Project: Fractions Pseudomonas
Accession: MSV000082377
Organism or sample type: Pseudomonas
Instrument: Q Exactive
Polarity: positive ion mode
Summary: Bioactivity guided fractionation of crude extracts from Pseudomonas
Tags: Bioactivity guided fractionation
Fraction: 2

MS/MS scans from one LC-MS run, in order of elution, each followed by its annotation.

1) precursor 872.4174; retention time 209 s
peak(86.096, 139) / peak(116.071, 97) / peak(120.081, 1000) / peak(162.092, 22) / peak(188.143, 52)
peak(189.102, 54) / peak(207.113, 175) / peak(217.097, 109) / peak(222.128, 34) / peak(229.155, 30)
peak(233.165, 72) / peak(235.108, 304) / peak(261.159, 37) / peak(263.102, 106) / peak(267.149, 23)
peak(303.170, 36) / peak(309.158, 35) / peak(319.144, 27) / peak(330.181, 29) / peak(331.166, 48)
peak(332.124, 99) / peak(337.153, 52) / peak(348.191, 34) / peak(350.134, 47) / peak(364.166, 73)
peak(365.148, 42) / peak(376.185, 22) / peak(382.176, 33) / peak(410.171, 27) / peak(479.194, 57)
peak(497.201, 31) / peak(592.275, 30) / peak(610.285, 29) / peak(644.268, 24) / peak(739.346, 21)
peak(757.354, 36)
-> C45H58N7O11+; most likely C45H57N7O11 as [M+H]+. No structure assigned.

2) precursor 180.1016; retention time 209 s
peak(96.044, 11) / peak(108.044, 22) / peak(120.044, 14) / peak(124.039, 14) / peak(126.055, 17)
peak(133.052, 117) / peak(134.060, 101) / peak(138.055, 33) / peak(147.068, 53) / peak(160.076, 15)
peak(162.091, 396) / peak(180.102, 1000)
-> C10H14NO2+; most likely C10H13NO2 as [M+H]+. No structure assigned.

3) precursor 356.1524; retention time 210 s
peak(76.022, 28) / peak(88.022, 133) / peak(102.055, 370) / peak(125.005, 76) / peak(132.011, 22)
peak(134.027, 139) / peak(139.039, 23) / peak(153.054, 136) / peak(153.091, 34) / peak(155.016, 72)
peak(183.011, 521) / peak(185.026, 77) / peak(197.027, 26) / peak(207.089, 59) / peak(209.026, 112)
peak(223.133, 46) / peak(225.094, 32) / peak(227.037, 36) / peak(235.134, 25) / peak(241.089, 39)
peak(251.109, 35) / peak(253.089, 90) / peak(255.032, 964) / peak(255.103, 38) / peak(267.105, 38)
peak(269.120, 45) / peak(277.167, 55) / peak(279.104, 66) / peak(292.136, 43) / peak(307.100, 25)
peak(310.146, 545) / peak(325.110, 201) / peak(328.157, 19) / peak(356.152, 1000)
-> Main product ions: 325.110 C16H21O5S+, 310.146 C16H24NO3S+, 255.032 C11H11O5S+, 183.011 C8H7O3S+, 134.027 C4H8NO2S+, 102.055 C4H8NO2+. C17H26NO5S+; most likely C17H25NO5S as [M+H]+. No structure assigned.

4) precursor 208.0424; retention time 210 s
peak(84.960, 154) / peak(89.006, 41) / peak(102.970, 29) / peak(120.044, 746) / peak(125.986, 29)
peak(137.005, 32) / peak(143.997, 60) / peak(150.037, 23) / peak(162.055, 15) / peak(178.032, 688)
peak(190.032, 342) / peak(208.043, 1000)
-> Peaks explained: 190.032 C10H8NOS+, 178.032 C9H8NOS+, 120.044 C7H6NO+, 89.006 C3H5OS+. The ion is C10H10NO2S+.

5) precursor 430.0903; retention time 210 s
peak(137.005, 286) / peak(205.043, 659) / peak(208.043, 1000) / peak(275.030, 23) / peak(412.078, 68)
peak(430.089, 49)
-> Fragments: 208.043 C10H10NO2S+, 205.043 C10H9N2OS+, 137.005 C7H5OS+. C20H20N3O4S2+; most likely C20H19N3O4S2 as [M+H]+. No structure assigned.

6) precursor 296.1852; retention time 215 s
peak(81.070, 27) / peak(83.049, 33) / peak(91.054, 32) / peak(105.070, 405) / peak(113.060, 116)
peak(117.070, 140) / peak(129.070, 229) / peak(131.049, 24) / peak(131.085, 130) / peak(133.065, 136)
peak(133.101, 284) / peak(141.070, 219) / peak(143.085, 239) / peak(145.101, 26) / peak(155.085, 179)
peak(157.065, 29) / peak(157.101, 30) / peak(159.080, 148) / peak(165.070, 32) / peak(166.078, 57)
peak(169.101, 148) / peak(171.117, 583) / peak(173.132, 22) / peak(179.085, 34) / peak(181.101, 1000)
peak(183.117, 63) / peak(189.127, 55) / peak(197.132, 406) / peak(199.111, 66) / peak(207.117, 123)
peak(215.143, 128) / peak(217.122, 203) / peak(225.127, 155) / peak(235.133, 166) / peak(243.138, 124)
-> Main product ions: 197.132 C15H17+, 181.101 C14H13+, 171.117 C13H15+. The ion is C16H26NO4+.

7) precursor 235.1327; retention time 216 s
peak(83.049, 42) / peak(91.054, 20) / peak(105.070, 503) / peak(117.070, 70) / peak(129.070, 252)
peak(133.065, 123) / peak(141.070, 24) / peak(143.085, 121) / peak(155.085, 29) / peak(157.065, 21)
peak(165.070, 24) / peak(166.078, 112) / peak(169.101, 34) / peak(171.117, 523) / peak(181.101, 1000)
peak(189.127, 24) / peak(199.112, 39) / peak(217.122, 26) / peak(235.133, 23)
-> Fragments: 181.101 C14H13+, 171.117 C13H15+. The ion is C14H19O3+.

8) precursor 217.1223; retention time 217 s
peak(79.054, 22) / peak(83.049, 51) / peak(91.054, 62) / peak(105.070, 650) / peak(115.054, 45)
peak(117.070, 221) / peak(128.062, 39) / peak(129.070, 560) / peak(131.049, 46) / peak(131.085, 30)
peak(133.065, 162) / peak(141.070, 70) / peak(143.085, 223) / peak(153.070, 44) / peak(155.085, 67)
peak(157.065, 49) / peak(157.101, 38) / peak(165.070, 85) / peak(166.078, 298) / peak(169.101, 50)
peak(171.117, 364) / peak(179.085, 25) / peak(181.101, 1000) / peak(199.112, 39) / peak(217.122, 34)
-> The ion is C14H17O2+. Co-elutes with 6, which gives this ion as a fragment: possibly formed in the source.

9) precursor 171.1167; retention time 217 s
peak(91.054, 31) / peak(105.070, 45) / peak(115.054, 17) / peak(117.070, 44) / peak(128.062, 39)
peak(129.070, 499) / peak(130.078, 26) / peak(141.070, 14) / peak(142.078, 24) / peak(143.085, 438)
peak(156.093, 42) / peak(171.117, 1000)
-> Peaks explained: 143.085 C11H11+, 129.070 C10H9+. The ion is C13H15+. Co-elutes with 6, which gives this ion as a fragment: possibly formed in the source.

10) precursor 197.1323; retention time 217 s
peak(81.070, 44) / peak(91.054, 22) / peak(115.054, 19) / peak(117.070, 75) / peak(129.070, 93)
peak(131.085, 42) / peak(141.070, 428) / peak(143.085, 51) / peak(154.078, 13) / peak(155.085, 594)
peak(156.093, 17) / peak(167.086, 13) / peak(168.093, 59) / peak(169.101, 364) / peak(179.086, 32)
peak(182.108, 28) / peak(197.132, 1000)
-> Peaks explained: 169.101 C13H13+, 155.085 C12H11+, 141.070 C11H9+. The ion is C15H17+.

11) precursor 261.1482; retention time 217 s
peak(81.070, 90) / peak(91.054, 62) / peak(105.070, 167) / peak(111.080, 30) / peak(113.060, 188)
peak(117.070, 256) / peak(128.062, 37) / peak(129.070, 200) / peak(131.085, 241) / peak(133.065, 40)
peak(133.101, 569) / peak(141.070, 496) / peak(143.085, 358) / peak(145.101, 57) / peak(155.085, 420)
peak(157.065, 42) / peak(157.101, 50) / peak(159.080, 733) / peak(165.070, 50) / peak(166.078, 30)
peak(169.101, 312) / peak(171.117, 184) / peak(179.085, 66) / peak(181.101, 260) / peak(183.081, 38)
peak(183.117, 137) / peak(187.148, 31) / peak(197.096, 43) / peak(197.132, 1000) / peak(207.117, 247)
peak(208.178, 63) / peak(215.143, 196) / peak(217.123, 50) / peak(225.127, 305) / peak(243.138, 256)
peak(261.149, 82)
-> Fragments: 197.132 C15H17+, 159.080 C11H11O+, 133.101 C10H13+. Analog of Damsin (C=C1C(=O)OC2C1CCC(C)C1CCC(=O)C12C); mass difference +12.0000, +C. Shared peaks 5, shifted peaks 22. That gives C16H20O3 ([M+H]+). The formula is firmer than the structure.

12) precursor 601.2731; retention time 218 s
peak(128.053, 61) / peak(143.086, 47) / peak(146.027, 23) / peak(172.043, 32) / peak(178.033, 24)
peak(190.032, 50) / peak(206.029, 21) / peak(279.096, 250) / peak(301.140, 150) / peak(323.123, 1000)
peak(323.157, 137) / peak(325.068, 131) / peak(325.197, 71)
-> Unassigned.

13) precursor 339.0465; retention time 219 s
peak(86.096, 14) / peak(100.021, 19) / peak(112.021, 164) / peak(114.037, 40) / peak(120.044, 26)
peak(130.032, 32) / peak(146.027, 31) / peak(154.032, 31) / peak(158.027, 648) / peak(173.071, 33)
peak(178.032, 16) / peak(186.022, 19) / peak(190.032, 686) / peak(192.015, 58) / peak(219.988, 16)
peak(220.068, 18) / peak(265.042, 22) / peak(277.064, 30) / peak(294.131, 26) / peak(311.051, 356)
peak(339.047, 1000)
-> Fragment formulas: 190.032 C10H8NOS+, 158.027 C6H8NO2S+. C14H15N2O4S2+; most likely C14H14N2O4S2 as [M+H]+. No structure assigned.
Candidates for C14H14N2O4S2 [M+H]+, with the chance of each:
- 0.13 O=CN1C(C(=O)O)CSC1C1CSC(c2ccccc2O)=N1 (in silico)
- 0.87 not listed

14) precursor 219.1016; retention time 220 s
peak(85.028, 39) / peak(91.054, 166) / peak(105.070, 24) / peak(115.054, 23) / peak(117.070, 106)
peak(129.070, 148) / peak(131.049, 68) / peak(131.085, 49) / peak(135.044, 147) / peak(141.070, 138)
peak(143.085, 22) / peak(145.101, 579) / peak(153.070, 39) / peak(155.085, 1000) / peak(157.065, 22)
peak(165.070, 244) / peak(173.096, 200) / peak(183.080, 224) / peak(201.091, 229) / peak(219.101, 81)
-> The ion is C13H15O3+.

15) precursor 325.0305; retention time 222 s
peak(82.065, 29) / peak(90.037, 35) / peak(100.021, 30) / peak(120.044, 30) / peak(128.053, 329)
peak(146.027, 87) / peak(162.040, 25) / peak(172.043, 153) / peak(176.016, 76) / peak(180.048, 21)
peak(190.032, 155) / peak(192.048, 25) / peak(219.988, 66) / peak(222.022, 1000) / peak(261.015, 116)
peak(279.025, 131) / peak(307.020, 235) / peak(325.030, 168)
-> Fragments: 307.020 C13H11N2O3S2+, 222.022 C10H8NO3S+. C13H13N2O4S2+; most likely C13H12N2O4S2 as [M+H]+. No structure assigned.
Candidates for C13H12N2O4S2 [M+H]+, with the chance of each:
- 0.18 O=C(NC(CS)C(=O)O)c1csc(-c2ccccc2O)n1 (in silico)
- 0.82 not listed

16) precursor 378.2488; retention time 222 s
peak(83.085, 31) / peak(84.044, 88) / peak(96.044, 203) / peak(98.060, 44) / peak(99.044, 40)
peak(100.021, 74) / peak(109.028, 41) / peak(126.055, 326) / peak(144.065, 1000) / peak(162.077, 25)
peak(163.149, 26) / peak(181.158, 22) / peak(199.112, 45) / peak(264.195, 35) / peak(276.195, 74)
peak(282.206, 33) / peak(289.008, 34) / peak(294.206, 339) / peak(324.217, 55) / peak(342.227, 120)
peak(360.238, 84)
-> Peaks explained: 294.206 C17H28NO3+, 144.065 C6H10NO3+. C18H36NO7+; most likely C18H35NO7 as [M+H]+. No structure assigned.
Candidates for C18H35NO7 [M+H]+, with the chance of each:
- 0.15 CCCCCCCCCC(O)CC(=O)NC1C(O)OC(CO)C(O)C1O (in silico)
- 0.09 CCCCCCCCCC(O)CC(=O)NC(C=O)C(O)C(O)C(O)CO
- 0.03 CCCCCCCCCCC(O)C(=O)NC1C(O)OC(CO)C(O)C1O (in silico)
- 0.73 not listed

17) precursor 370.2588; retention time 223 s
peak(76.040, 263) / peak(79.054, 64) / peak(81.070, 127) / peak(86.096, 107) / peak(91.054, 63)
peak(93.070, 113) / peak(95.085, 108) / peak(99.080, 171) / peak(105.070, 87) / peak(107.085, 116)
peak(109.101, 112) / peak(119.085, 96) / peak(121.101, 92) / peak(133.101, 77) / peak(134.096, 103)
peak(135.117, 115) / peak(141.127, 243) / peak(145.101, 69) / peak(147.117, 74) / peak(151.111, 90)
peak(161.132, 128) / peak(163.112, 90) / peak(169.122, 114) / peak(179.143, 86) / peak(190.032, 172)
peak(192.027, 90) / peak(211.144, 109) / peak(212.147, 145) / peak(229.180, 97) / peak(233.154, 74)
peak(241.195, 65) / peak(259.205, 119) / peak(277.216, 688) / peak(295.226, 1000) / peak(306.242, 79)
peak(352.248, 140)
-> Assigned ions: 295.226 C18H31O3+, 277.216 C18H29O2+, 76.040 C2H6NO2+. C20H36NO5+; most likely C20H35NO5 as [M+H]+. No structure assigned.

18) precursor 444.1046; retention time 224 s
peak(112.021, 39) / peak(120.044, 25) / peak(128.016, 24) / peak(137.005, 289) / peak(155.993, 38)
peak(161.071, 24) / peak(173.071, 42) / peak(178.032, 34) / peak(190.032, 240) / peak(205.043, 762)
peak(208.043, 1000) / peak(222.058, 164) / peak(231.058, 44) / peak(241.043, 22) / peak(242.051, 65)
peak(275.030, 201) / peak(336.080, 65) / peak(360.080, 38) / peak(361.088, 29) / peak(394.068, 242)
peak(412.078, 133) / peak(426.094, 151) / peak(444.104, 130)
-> C21H22N3O4S2+; most likely C21H21N3O4S2 as [M+H]+. No structure assigned.
